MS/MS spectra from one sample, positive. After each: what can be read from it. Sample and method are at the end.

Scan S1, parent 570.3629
72.045 32 C3H6NO+
84.045 6 C4H6NO+
96.045 28 C5H6NO+
98.060 6 C5H8NO+
126.055 19 C6H8NO2+
144.066 22 C6H10NO3+
162.076 100 C6H12NO4+
570.364 4 precursor
Assignment: The ion is C30H52NO9+. Class: Steroids and steroid derivatives. Confidence 0.96. Eluted at 3.6 min.

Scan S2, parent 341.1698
69.070 4 C5H9+
74.061 4 C3H8NO+
86.097 25 C5H12N+
112.076 6 C6H10NO+
126.055 14 C6H8NO2+
132.102 4 C6H14NO2+
138.055 7 C7H8NO2+
138.091 5 C8H12NO+
139.063 4
140.071 18 C7H10NO2+
154.086 13 C8H12NO2+
164.070 15 C9H10NO2+
166.050 10 C8H8NO3+
166.086 32 C9H12NO2+
182.081 100 C9H12NO3+
183.085 5
184.096 5 C9H14NO3+
192.065 8 C10H10NO3+
210.076 7 C10H12NO4+
227.103 4 C10H15N2O4+
251.139 6 C13H19N2O3+
295.165 22 C15H23N2O4+
297.144 8 C14H21N2O5+
341.170 68 precursor
Assignment: The ion is C16H25N2O6+. Class: Carboxylic acids and derivatives. Confidence 0.99. Eluted at 3.5 min.

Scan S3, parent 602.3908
70.066 83 C4H8N+
86.097 50 C5H12N+
116.071 6 C5H10NO2+
199.180 24 C11H23N2O+
227.175 31
263.139 100 C14H19N2O3+
264.142 6
313.177 6 C15H25N2O5+
376.224 10 C20H30N3O4+
Assignment: Likely formula C32H51N5O6 ([M+H]+, ion C32H52N5O6+). Class: Polypeptides. Confidence 0.98. Eluted at 4.0 min.

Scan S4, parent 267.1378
107.049 100 C7H7O+
108.053 6
121.065 9 C8H9O+
133.065 37 C9H9O+
135.080 4 C9H11O+
147.080 19 C10H11O+
159.081 14 C11H11O+
173.096 5 C12H13O+
222.112 7
253.118 9
267.138 34 precursor
Assignment: The ion is C18H19O2+. Confidence 1.00. Eluted at 3.7 min.

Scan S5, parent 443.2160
70.066 5
72.081 8
86.097 5
137.060 4
145.028 20 C9H5O2+
177.055 100 C10H9O3+
178.058 4
250.144 12 C14H20NO3+
267.170 34 C14H23N2O3+
Assignment: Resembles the [M+H]+ spectrum of Diferuloyl putrescine (COc1cc(C=CC(=O)NCCCCNC(=O)C=Cc2ccc(O)c(OC)c2)ccc1O, m/z 441.2020); the precursor differs by +H2. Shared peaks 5, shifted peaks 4. Formula C24H30N2O6, [M+H]+. Most simply two more hydrogens (a reduced form), position undetermined. The formula is firmer than the structure. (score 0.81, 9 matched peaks). Eluted at 3.6 min.

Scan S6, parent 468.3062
70.066 12 C4H8N+
72.081 4 C4H10N+
84.081 7 C5H10N+
86.097 9 C5H12N+
110.072 65 C5H8N3+
156.077 100 C6H10N3O2+
344.172 7
468.306 46 precursor
Assignment: Likely formula C24H41N3O6 ([M+H]+, ion C24H42N3O6+). Confidence 0.93. Eluted at 3.6 min.

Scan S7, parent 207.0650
91.055 35 C7H7+ benzyl/tropylium
119.049 68 C8H7O+
133.102 6
147.044 76 C9H7O2+ coumaroyl acylium
157.039 6
161.096 11
175.039 100 C10H7O3+
176.043 4
179.071 7 C10H11O3+
192.042 5
207.065 34 precursor
Assignment: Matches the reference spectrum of Sinapic acid. Formula C11H12O5, ion [M+H-H2O]+, structure c1c(C=CC(=O)O)cc(OC)c(O)c1OC. Class: Cinnamic acids and derivatives. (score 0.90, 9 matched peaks). Eluted at 3.9 min.

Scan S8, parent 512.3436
70.066 57 C4H8N+
86.097 38 C5H12N+
143.118 15 C7H15N2O+
171.113 13 C8H15N2O2+
229.155 100 C11H21N2O3+
230.157 6
Assignment: Likely formula C25H45N5O6 ([M+H]+, ion C25H46N5O6+). Confidence 0.99. Eluted at 3.6 min.

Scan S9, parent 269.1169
107.049 6 C7H7O+
121.065 10 C8H9O+
175.075 100 C11H11O2+
176.079 4
251.106 43 C17H15O2+
269.117 76 precursor
Assignment: The ion is C17H17O3+. Confidence 1.00. Eluted at 4.1 min.

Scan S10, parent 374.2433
86.097 100 C5H12N+
120.081 60 C8H10N+
233.165 71 C14H21N2O+
234.168 6
261.160 21 C15H21N2O2+
Assignment: The ion is C21H32N3O3+. Confidence 0.93. Eluted at 3.9 min.

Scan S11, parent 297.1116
70.066 5
84.081 7
86.097 8
105.070 4 C8H9+
107.049 12 C7H7O+
120.081 5
123.044 9 C7H7O2+
133.065 60 C9H9O+
137.154 5
149.060 100 C9H9O2+
165.055 5 C9H9O3+
225.076 4
279.101 9 C18H15O3+
297.114 22 precursor
Assignment: The ion is C18H17O4+. Confidence 1.00. Eluted at 3.5 min.

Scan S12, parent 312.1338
69.071 5 C5H9+
70.066 4 C4H8N+
84.081 9 C5H10N+
86.097 6 C5H12N+
106.065 4 C7H8N+
108.045 8 C6H6NO+
109.101 4 C8H13+
120.080 5 C8H10N+
136.111 4
144.081 6 C10H10N+
146.060 10 C9H8NO+
156.011 10
156.081 34 C11H10N+
157.061 5 C6H9N2O3+
157.083 5
188.070 21 C11H10NO2+
214.087 5 C13H12NO2+
266.128 5 C16H16N3O+
295.108 94 C17H15N2O3+
296.110 10
312.134 100 precursor
Assignment: Likely formula C17H17N3O3 ([M+H]+, ion C17H18N3O3+). Confidence 0.81. Eluted at 3.8 min.

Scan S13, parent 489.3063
70.066 8 C4H8N+
86.097 100 C5H12N+
116.071 43 C5H10NO2+
120.081 49 C8H10N+
229.155 27 C11H21N2O3+
233.165 76 C14H21N2O+
234.168 5
261.160 71 C15H21N2O2+
262.163 5
374.244 5 C21H32N3O3+
Assignment: Likely formula C26H40N4O5 ([M+H]+, ion C26H41N4O5+). Class: Polypeptides. Confidence 0.99. Eluted at 3.5 min.
Candidates for C26H40N4O5 [M+H]+, with the chance of each: CCC(C)C(N)C(=O)NC(Cc1ccccc1)C(=O)NC(C(=O)N1CCCC1C(=O)O)C(C)CC (in silico) (0.09); CCC(C)C(N)C(=O)NC(Cc1ccccc1)C(=O)NC(CC(C)C)C(=O)N1CCCC1C(=O)O (in silico) (0.03); CCC(C)C(NC(=O)C(Cc1ccccc1)NC(=O)C(N)CC(C)C)C(=O)N1CCCC1C(=O)O (in silico) (0.03); something else (0.85)

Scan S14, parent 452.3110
83.061 5 C4H7N2+
95.061 9 C5H7N2+
110.072 66 C5H8N3+
112.087 5 C5H10N3+
156.077 30 C6H10N3O2+
406.307 21 C23H40N3O3+
452.312 100 precursor
Assignment: Likely formula C24H41N3O5 ([M+H]+, ion C24H42N3O5+). Class: Carboxylic acids and derivatives. Confidence 0.91. Eluted at 4.0 min.
Candidates for C24H41N3O5 [M+H]+, with the chance of each: O=C(O)CCCCCCCCCCCCCCCCC(=O)NC(Cc1cnc[nH]1)C(=O)O (in silico) (0.09); O=C(CCCCCCCC1OC1CCCCCCCCO)NC(Cc1cnc[nH]1)C(=O)O (in silico) (0.05); something else (0.86)

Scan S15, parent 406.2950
58.060 6
70.066 16 C4H8N+
86.097 19 C5H12N+
116.071 9 C5H10NO2+
119.086 8 C9H11+
182.062 7
233.127 7
288.005 8
332.966 8
388.285 33 C24H38NO3+
406.296 100 precursor
Assignment: The ion is C24H40NO4+. Confidence 0.95. Eluted at 3.7 min.

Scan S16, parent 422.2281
70.066 7 C4H8N+
74.061 11 C3H8NO+
84.081 5 C5H10N+
86.097 64 C5H12N+
98.061 12 C5H8NO+
116.071 53 C5H10NO2+
120.081 8 C8H10N+
128.107 10 C7H14NO+
143.082 8 C6H11N2O2+
166.086 7 C9H12NO2+
167.118 8 C9H15N2O+
185.128 11 C9H17N2O2+
211.144 22 C11H19N2O2+
229.154 100 C11H21N2O3+
230.158 6
239.139 6 C12H19N2O3+
257.150 14 C12H21N2O4+
279.170 5 C15H23N2O3+
Assignment: Likely formula C21H31N3O6 ([M+H]+, ion C21H32N3O6+). Class: Carboxylic acids and derivatives. Confidence 0.95. Eluted at 3.6 min.

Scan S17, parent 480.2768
52.964 7
70.066 20 C4H8N+
75.920 7
84.081 19 C5H10N+
86.097 14 C5H12N+
114.041 7
119.086 11 C9H11+
120.082 8
126.022 100 C2H8NO3S+
129.993 9
145.102 8 C11H13+
147.117 8 C11H15+
159.117 17 C12H15+
261.127 7 C19H17O+
286.060 9
333.909 9
337.252 20 C24H33O+
462.265 12
Assignment: The ion is C26H42NO5S+. Confidence 0.92. Eluted at 3.8 min.

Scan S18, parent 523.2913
70.066 100 C4H8N+
86.097 14 C5H12N+
120.081 24 C8H10N+
233.165 9 C14H21N2O+
263.139 94 C14H19N2O3+
264.142 6
Assignment: The ion is C29H39N4O5+. Confidence 0.99. Eluted at 3.7 min.

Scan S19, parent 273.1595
84.081 73 C5H10N+
130.086 20 C6H12NO2+
144.081 47 C10H10N+
145.101 4 C11H13+
210.128 100 C15H16N+
211.131 5
228.139 15 C15H18NO+
273.159 75 precursor
Assignment: Likely formula C16H20N2O2 ([M+H]+, ion C16H21N2O2+). Class: Carboxylic acids and derivatives. Confidence 0.95. Eluted at 3.7 min.

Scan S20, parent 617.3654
70.066 92 C4H8N+
84.045 8 C4H6NO+
86.097 72 C5H12N+
101.071 6 C4H9N2O+
129.066 7 C5H9N2O2+
141.066 6 C6H9N2O2+
169.134 5 C9H17N2O+
196.144 21 C10H18N3O+
197.128 38 C10H17N2O2+
214.155 56 C10H20N3O2+
224.139 23 C11H18N3O2+
225.123 11 C11H17N2O3+
242.150 48 C11H20N3O3+
263.139 100 C14H19N2O3+
264.141 8
292.202 9 C16H26N3O2+
337.223 11
338.206 15
355.234 56 C17H31N4O4+
356.238 4
376.222 9
Assignment: Likely formula C31H48N6O7 ([M+H]+, ion C31H49N6O7+). Class: Polypeptides. Confidence 0.93. Eluted at 3.7 min.

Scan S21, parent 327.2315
81.071 9 C6H9+
95.086 8 C7H11+
105.070 8 C8H9+
107.086 7 C8H11+
121.101 8 C9H13+
131.085 7 C10H11+
133.101 9 C10H13+
135.117 7 C10H15+
145.101 9 C11H13+
147.116 11 C11H15+
159.117 24 C12H15+
161.133 10 C12H17+
171.117 9 C13H15+
173.132 11 C13H17+
175.148 6 C13H19+
185.133 8 C14H17+
197.132 5 C15H17+
199.148 5 C15H19+
202.084 14
251.179 6 C19H23+
253.195 55 C19H25+
254.202 9
267.101 6
281.226 11 C21H29+
295.097 15
309.087 13
309.222 16 C22H29O+
327.232 100 precursor
Assignment: The ion is C22H31O2+. Confidence 1.00. Eluted at 4.0 min.

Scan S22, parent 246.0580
58.902 1
70.066 2
81.982 1
86.097 2
101.010 1
145.028 2 C9H5O2+
145.065 3 C10H9O+
159.080 4 C11H11O+
160.076 2 C10H10NO+
172.075 2 C11H10NO+
173.083 3 C11H11NO+•
176.052 4 C10H10NS+
177.055 3
184.075 2 C12H10NO+
186.091 3 C12H12NO+
203.052 4 C12H11OS+
204.048 17 C11H10NOS+
212.071 24 C13H10NO2+
213.077 7
215.816 1
228.047 18 C13H10NOS+
229.032 3 C13H9O2S+
246.058 100 precursor
Assignment: Likely formula C13H11NO2S ([M+H]+, ion C13H12NO2S+). Confidence 0.99. Eluted at 3.9 min.

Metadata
Species: Rattus norvegicus
Acquired on: Q Exactive
Study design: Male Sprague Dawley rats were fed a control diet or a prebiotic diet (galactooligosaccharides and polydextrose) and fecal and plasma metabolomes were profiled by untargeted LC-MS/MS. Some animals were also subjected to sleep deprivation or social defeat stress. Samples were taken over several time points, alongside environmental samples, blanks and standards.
Latitude and longitude as deposited: 42.06 N, 87.67 W
Extract: methanol-water methanol-water (1:1)
Time: time point 1
Treatment: prebiotic diet (GOS and polydextrose)
Material: feces
Strain: Sprague Dawley
Method: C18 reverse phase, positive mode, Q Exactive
Title: ONR Primary - Stool and Plasma
